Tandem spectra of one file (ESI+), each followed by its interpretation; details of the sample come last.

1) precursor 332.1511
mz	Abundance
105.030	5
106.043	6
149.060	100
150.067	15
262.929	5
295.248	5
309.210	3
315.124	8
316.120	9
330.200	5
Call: [M+NH4]+ of C18H18O5: Diethylene glycol dibenzoate, O=C(OCCOCCOC(=O)c1ccccc1)c1ccccc1. Likely class: Benzene and substituted derivatives. Eluted at 6.5 min.
Peak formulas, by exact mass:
149.060 = C9H9O2+ loss of C9H13NO3
315.124 = C18H19O5+ loss of NH3
316.120 = C17H18NO5+ loss of CH4
Possible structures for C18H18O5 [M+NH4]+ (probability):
0.95 Diethylene glycol dibenzoate, O=C(OCCOCCOC(=O)c1ccccc1)c1ccccc1
0.05 other

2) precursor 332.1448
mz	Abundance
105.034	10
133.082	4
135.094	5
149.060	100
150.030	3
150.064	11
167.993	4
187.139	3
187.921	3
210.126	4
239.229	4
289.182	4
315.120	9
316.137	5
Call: [M+NH4]+ of C18H18O5: Diethylene glycol dibenzoate, O=C(OCCOCCOC(=O)c1ccccc1)c1ccccc1. Likely class: Benzene and substituted derivatives. Eluted at 5.4 min.
Peak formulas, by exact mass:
105.034 = C7H5O+ benzoyl
149.060 = C9H9O2+ loss of C9H13NO3
210.126 = C15H16N+ loss of C3H6O5
315.120 = C18H19O5+ loss of NH3
Possible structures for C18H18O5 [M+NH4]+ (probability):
0.94 Diethylene glycol dibenzoate, O=C(OCCOCCOC(=O)c1ccccc1)c1ccccc1
0.06 other

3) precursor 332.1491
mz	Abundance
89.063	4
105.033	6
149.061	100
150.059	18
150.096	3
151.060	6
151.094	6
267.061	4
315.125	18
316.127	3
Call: [M+NH4]+ of C18H18O5: Diethylene glycol dibenzoate, O=C(OCCOCCOC(=O)c1ccccc1)c1ccccc1. Likely class: Benzene and substituted derivatives. Eluted at 0.8 min.
Peak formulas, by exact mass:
105.033 = C7H5O+ benzoyl
149.061 = C9H9O2+ loss of C9H13NO3
315.125 = C18H19O5+ loss of NH3
Possible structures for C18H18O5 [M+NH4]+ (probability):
0.94 Diethylene glycol dibenzoate, O=C(OCCOCCOC(=O)c1ccccc1)c1ccccc1
0.06 other

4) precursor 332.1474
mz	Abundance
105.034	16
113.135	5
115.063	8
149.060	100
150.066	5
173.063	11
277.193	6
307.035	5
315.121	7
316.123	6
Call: [M+NH4]+ of C18H18O5: Diethylene glycol dibenzoate, O=C(OCCOCCOC(=O)c1ccccc1)c1ccccc1. Likely class: Benzene and substituted derivatives. Eluted at 6.4 min.
Peak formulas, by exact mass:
105.034 = C7H5O+ benzoyl
149.060 = C9H9O2+ loss of C9H13NO3
315.121 = C18H19O5+ loss of NH3
Possible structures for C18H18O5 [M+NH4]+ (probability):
0.94 Diethylene glycol dibenzoate, O=C(OCCOCCOC(=O)c1ccccc1)c1ccccc1
0.06 other

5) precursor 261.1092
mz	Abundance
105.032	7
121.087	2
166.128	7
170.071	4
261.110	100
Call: C13H18NaO4+; most likely C13H18O4 as [M+Na]+. No structure assigned. Likely class: Benzene and substituted derivatives. This ion alone may not settle the call. Eluted at 1.4 min.
Peak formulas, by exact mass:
121.087 = C5H13O3+ loss of C8H5NaO
261.110 = precursor

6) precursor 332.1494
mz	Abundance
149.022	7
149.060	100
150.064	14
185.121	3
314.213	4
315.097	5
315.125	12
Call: [M+NH4]+ of C18H18O5: Diethylene glycol dibenzoate, O=C(OCCOCCOC(=O)c1ccccc1)c1ccccc1. Likely class: Benzene and substituted derivatives. Eluted at 1.4 min.
Peak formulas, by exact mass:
149.022 = C8H5O3+ loss of C10H17NO2
149.060 = C9H9O2+ loss of C9H13NO3
315.125 = C18H19O5+ loss of NH3
Possible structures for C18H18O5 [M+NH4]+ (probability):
0.94 Diethylene glycol dibenzoate, O=C(OCCOCCOC(=O)c1ccccc1)c1ccccc1
0.06 other

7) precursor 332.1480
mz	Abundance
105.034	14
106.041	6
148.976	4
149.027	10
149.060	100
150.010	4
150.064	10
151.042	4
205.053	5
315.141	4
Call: [M+NH4]+ of C18H18O5: Diethylene glycol dibenzoate, O=C(OCCOCCOC(=O)c1ccccc1)c1ccccc1. Likely class: Benzene and substituted derivatives. Eluted at 3.1 min.
Peak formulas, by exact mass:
105.034 = C7H5O+ benzoyl
149.060 = C9H9O2+ loss of C9H13NO3
Possible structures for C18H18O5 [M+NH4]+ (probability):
0.94 Diethylene glycol dibenzoate, O=C(OCCOCCOC(=O)c1ccccc1)c1ccccc1
0.06 other

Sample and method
MS platform: maXis
Sample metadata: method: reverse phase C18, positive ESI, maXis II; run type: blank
Project: Postmortem interval prediction using metabolomics - Soil samples during body decomposition
Accession: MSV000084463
